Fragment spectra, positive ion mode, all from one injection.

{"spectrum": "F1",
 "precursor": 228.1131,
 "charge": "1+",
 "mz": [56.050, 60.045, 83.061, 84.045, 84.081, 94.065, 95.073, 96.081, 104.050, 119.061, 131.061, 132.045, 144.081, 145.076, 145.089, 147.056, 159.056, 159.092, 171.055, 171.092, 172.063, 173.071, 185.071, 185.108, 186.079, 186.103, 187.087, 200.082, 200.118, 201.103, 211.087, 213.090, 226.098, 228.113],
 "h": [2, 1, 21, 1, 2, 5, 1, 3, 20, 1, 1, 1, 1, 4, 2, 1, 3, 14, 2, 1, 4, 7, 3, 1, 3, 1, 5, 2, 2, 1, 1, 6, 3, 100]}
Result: Ion formula C13H14N3O+; adduct and structure open. Eluted at 648 s.
Fragment ions: 228.113 C13H14N3O+ (precursor); 213.090 C12H11N3O+•; 211.087 C13H11N2O+ (loss of NH3); 201.103 C12H13N2O+ (loss of HCN); 200.118 C12H14N3+ (loss of CO); 200.082 C11H10N3O+ (loss of C2H4); 187.087 C11H11N2O+ (loss of C2H3N); 186.103 C11H12N3+ (loss of C2H2O); 186.079 C11H10N2O+•; 185.071 C11H9N2O+ (loss of C2H5N); 173.071 C10H9N2O+ (loss of C3H5N); 172.063 C10H8N2O+•; 171.092 C11H11N2+ (loss of C2H3NO); 171.055 C10H7N2O+ (loss of C3H7N); 159.092 C10H11N2+ (loss of C3H3NO); 159.056 C9H7N2O+ (loss of C4H7N); 147.056 C8H7N2O+ (loss of C5H7N); 145.076 C9H9N2+ (loss of C4H5NO); 144.081 C10H10N+ (loss of C3H4N2O); 132.045 C8H6NO+ (loss of C5H8N2); 119.061 C7H7N2+; 104.050 C7H6N+; 96.081 C6H10N+; 94.065 C6H8N+; 84.081 C5H10N+; 83.061 C4H7N2+; 60.045 C2H6NO+; 56.050 C3H6N+

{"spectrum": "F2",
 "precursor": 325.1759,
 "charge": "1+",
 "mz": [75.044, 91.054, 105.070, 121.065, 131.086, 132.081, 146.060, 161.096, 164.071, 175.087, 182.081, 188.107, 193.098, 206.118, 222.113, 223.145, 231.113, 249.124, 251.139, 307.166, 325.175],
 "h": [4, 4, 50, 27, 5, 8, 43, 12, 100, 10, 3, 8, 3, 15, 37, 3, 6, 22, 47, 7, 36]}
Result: C16H25N2O5+; most likely C16H24N2O5 as [M+H]+. No structure assigned. Eluted at 634 s.
Fragment ions: 325.175 C16H25N2O5+ (precursor); 307.166 C16H23N2O4+ (loss of H2O); 251.139 C13H19N2O3+ (loss of C3H6O2); 249.124 C13H17N2O3+ (loss of C3H8O2); 231.113 C13H15N2O2+ (loss of C3H10O3); 222.113 C12H16NO3+; 206.118 C12H16NO2+; 188.107 C12H14NO+; 175.087 C10H11N2O+; 164.071 C9H10NO2+; 161.096 C11H13O+; 146.060 C9H8NO+; 132.081 C9H10N+; 131.086 C10H11+; 121.065 C8H9O+; 105.070 C8H9+

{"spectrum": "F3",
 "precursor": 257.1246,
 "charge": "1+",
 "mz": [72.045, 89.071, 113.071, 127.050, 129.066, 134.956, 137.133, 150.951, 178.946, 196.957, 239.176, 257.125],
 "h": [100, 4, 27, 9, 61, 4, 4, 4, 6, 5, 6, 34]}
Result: Ion formula C10H17N4O4+; adduct and structure open. Eluted at 630 s.
Fragment ions: 257.125 C10H17N4O4+ (precursor); 129.066 C5H9N2O2+; 127.050 C5H7N2O2+; 113.071 C5H9N2O+; 72.045 C3H6NO+

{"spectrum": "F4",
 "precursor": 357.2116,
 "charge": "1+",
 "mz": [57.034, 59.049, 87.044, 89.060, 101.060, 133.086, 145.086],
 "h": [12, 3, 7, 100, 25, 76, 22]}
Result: C15H33O9+; most likely C15H32O9 as [M+H]+. No structure assigned. Eluted at 654 s.
Chance of each structure for C15H32O9 [M+H]+: 1,3-bis[2-[2-(2-hydroxyethoxy)ethoxy]ethoxy]propan-2-ol, OCCOCCOCCOCC(O)COCCOCCOCCO: 0.10; OCCOCCOCCOCCOCC(O)COCCOCCO (in silico): 0.07; none of these: 0.83
Fragment ions: 145.086 C7H13O3+; 133.086 C6H13O3+; 101.060 C5H9O2+; 89.060 C4H9O2+; 87.044 C4H7O2+; 57.034 C3H5O+

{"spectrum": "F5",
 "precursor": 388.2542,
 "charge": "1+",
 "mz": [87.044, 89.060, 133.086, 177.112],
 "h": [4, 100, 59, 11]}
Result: [M+NH4]+ of C16H34O9: Octaethylene glycol, OCCOCCOCCOCCOCCOCCOCCOCCO, or an isomer much like it. Eluted at 654 s.
Chance of each structure for C16H34O9 [M+NH4]+: Octaethylene glycol, OCCOCCOCCOCCOCCOCCOCCOCCO: 0.46; none of these: 0.54
Fragment ions: 177.112 C8H17O4+; 133.086 C6H13O3+; 89.060 C4H9O2+

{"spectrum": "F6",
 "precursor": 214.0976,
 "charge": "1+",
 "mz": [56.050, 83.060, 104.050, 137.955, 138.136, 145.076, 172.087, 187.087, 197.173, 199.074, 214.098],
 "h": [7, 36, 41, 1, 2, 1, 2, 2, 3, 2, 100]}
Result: Ion formula C12H12N3O+; adduct and structure open. Likely class: Azoles. Eluted at 646 s.
Chance of each structure for C12H13N3O2 [M+H-H2O]+: 4-Formylaminoantipyrine, Cc1c(NC=O)c(=O)n(-c2ccccc2)n1C: 0.30; none of these: 0.70
Fragment ions: 214.098 C12H12N3O+ (precursor); 187.087 C11H11N2O+ (loss of HCN); 104.050 C7H6N+; 83.060 C4H7N2+; 56.050 C3H6N+

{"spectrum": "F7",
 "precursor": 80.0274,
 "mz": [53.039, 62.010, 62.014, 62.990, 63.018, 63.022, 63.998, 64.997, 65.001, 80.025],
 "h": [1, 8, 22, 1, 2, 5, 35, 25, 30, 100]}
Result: Unknown. Eluted at 670 s.

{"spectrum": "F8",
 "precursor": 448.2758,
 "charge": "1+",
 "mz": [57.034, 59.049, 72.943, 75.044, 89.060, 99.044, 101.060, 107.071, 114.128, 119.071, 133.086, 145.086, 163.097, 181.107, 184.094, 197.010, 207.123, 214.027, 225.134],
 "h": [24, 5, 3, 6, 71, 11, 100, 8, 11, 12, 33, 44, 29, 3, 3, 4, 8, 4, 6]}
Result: C18H42NO11+; most likely C18H38O11 as [M+NH4]+. No structure assigned. Eluted at 653 s.
Fragment ions: 225.134 C9H21O6+; 207.123 C9H19O5+; 163.097 C7H15O4+; 145.086 C7H13O3+; 133.086 C6H13O3+; 119.071 C5H11O3+; 107.071 C4H11O3+; 101.060 C5H9O2+; 99.044 C5H7O2+; 89.060 C4H9O2+; 75.044 C3H7O2+; 59.049 C3H7O+; 57.034 C3H5O+

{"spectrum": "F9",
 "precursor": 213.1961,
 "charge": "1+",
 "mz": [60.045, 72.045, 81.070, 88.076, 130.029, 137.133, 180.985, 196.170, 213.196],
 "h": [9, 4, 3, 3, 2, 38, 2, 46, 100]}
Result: Ion formula C12H25N2O+; adduct and structure open. Eluted at 642 s.
Fragment ions: 213.196 C12H25N2O+ (precursor); 196.170 C12H22NO+ (loss of NH3); 137.133 C10H17+ (loss of C2H8N2O); 88.076 C4H10NO+; 81.070 C6H9+; 72.045 C3H6NO+; 60.045 C2H6NO+

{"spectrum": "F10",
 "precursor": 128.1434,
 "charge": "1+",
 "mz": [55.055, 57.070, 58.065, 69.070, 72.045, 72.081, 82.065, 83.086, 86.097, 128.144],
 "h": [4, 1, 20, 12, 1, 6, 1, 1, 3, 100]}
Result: Ion formula C8H18N+; adduct and structure open. Another ion of the same compound would help confirm this. Eluted at 664 s.
Fragment ions: 128.144 C8H18N+ (precursor); 86.097 C5H12N+ (loss of C3H6); 83.086 C6H11+ (loss of C2H7N); 72.081 C4H10N+ (loss of C4H8); 69.070 C5H9+ (loss of C3H9N); 58.065 C3H8N+ (loss of C5H10); 57.070 C4H9+ (loss of C4H9N); 55.055 C4H7+ (loss of C4H11N)

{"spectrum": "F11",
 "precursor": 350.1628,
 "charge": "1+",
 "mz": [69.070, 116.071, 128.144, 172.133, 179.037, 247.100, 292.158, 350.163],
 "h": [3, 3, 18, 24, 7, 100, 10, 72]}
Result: C18H25ClN3O2+; most likely C18H24ClN3O2 as [M+H]+. No structure assigned. Eluted at 669 s.
Chance of each structure for C18H24ClN3O2 [M+H]+: CCN(CCCC(C)Nc1ccnc2cc(Cl)ccc12)CC(=O)O (in silico): 0.19; none of these: 0.81
Fragment ions: 350.163 C18H25ClN3O2+ (precursor); 292.158 C16H23ClN3+ (loss of C2H2O2); 247.100 C14H16ClN2+; 179.037 C9H8ClN2+; 172.133 C9H18NO2+; 128.144 C8H18N+

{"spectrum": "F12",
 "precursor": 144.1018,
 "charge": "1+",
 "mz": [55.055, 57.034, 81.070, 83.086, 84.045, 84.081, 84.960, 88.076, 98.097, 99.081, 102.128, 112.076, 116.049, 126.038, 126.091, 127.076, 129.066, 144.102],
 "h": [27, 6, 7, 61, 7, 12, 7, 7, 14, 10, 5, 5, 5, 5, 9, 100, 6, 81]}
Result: Ion formula C7H14NO2+; adduct and structure open. Eluted at 670 s.
Fragment ions: 144.102 C7H14NO2+ (precursor); 127.076 C7H11O2+ (loss of NH3); 126.091 C7H12NO+ (loss of H2O); 112.076 C6H10NO+ (loss of CH4O); 99.081 C6H11O+ (loss of CH3NO); 98.097 C6H12N+ (loss of CH2O2); 88.076 C4H10NO+ (loss of C3H4O); 84.081 C5H10N+ (loss of C2H4O2); 84.045 C4H6NO+ (loss of C3H8O); 83.086 C6H11+ (loss of CH3NO2); 81.070 C6H9+ (loss of CH5NO2); 57.034 C3H5O+ (loss of C4H9NO); 55.055 C4H7+ (loss of C3H7NO2)

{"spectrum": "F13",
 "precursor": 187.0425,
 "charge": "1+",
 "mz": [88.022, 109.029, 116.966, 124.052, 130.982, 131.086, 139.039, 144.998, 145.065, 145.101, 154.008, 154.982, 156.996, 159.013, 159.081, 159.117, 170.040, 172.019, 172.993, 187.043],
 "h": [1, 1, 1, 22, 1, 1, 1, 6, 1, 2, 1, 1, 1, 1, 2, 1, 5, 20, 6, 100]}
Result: C8H11O3S+; most likely C8H10O3S as [M+H]+. No structure assigned. Eluted at 672 s.
Chance of each structure for C8H10O3S [M+H]+: COc1cc([S+](C)[O-])ccc1O (in silico): 0.16; none of these: 0.84
Fragment ions: 187.043 C8H11O3S+ (precursor); 172.019 C7H8O3S+•; 170.040 C8H10O2S+•; 124.052 C7H8O2+•; 109.029 C6H5O2+ (loss of C2H6OS)

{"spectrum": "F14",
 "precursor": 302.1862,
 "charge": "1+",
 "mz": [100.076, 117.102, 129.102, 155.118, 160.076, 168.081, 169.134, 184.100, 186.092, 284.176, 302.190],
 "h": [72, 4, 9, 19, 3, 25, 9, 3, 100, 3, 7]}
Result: C17H24N3O2+; most likely C17H23N3O2 as [M+H]+. No structure assigned. Eluted at 650 s.
Fragment ions: 302.190 C17H24N3O2+ (precursor); 186.092 C12H12NO+; 169.134 C9H17N2O+; 168.081 C12H10N+; 155.118 C8H15N2O+; 129.102 C6H13N2O+; 100.076 C5H10NO+

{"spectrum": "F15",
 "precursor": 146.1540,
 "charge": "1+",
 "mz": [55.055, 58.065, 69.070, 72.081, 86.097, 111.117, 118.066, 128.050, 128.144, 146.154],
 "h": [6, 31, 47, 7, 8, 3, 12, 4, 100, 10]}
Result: Formula C8H19NO, ion [M+H]+. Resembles heptaminol (NC(C)CCCC(C)(C)O) but not peak for peak; possibly an isomer. Eluted at 662 s.
Fragment ions: 146.154 C8H20NO+ (precursor); 128.144 C8H18N+ (loss of H2O); 111.117 C8H15+ (loss of H2O + NH3); 69.070 C5H9+ (loss of C3H11NO); 55.055 C4H7+ (loss of C4H13NO)

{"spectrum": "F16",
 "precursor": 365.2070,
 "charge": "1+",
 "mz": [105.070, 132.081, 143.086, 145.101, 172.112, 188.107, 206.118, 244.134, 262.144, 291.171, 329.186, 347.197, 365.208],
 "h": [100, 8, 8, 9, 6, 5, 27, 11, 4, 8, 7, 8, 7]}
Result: C19H29N2O5+; most likely C19H28N2O5 as [M+H]+. No structure assigned. Eluted at 633 s.
Fragment ions: 365.208 C19H29N2O5+ (precursor); 347.197 C19H27N2O4+ (loss of H2O); 329.186 C19H25N2O3+ (loss of 2 H2O); 291.171 C16H23N2O3+ (loss of C3H6O2); 244.134 C15H18NO2+; 206.118 C12H16NO2+; 188.107 C12H14NO+; 172.112 C12H14N+; 145.101 C11H13+; 143.086 C11H11+; 132.081 C9H10N+; 105.070 C8H9+

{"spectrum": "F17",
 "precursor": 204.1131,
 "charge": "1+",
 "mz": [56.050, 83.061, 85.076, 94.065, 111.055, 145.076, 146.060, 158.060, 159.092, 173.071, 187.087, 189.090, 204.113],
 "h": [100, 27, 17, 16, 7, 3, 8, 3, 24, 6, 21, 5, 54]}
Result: C11H13N3O, seen as [M+H]+. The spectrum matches 4-Aminoantipyrine, Cc1c(N)c(=O)n(-c2ccccc2)n1C (MSI level 2). Eluted at 655 s.
Fragment ions: 204.113 C11H14N3O+ (precursor); 187.087 C11H11N2O+ (loss of NH3); 173.071 C10H9N2O+ (loss of CH5N); 159.092 C10H11N2+ (loss of CH3NO); 158.060 C10H8NO+ (loss of CH6N2); 146.060 C9H8NO+ (loss of C2H6N2); 145.076 C9H9N2+ (loss of C2H5NO); 111.055 C5H7N2O+ (loss of C6H7N); 94.065 C6H8N+; 85.076 C4H9N2+; 83.061 C4H7N2+; 56.050 C3H6N+

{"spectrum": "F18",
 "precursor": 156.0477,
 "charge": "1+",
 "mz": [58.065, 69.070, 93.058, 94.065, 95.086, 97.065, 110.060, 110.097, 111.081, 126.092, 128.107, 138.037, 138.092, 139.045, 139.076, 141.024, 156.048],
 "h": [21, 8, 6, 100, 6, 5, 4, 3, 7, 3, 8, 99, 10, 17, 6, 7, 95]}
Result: C7H10NOS+; most likely C7H9NOS as [M+H]+. No structure assigned. Eluted at 650 s.
Chance of each structure for C7H9NOS [M+H]+: N-(2-methylsulfanylphenyl)hydroxylamine, CSc1ccccc1NO: 0.34; 2-methylsulfinylaniline, CS(=O)c1ccccc1N: 0.04; none of these: 0.62
Fragment ions: 156.048 C7H10NOS+ (precursor); 139.045 C7H9NS+•; 138.037 C7H8NS+ (loss of H2O); 97.065 C6H9O+ (loss of CHNS); 94.065 C6H8N+ (loss of CH2OS); 69.070 C5H9+ (loss of C2HNOS); 58.065 C3H8N+ (loss of C4H2OS)

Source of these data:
Instrument: Q Exactive HF
Sample: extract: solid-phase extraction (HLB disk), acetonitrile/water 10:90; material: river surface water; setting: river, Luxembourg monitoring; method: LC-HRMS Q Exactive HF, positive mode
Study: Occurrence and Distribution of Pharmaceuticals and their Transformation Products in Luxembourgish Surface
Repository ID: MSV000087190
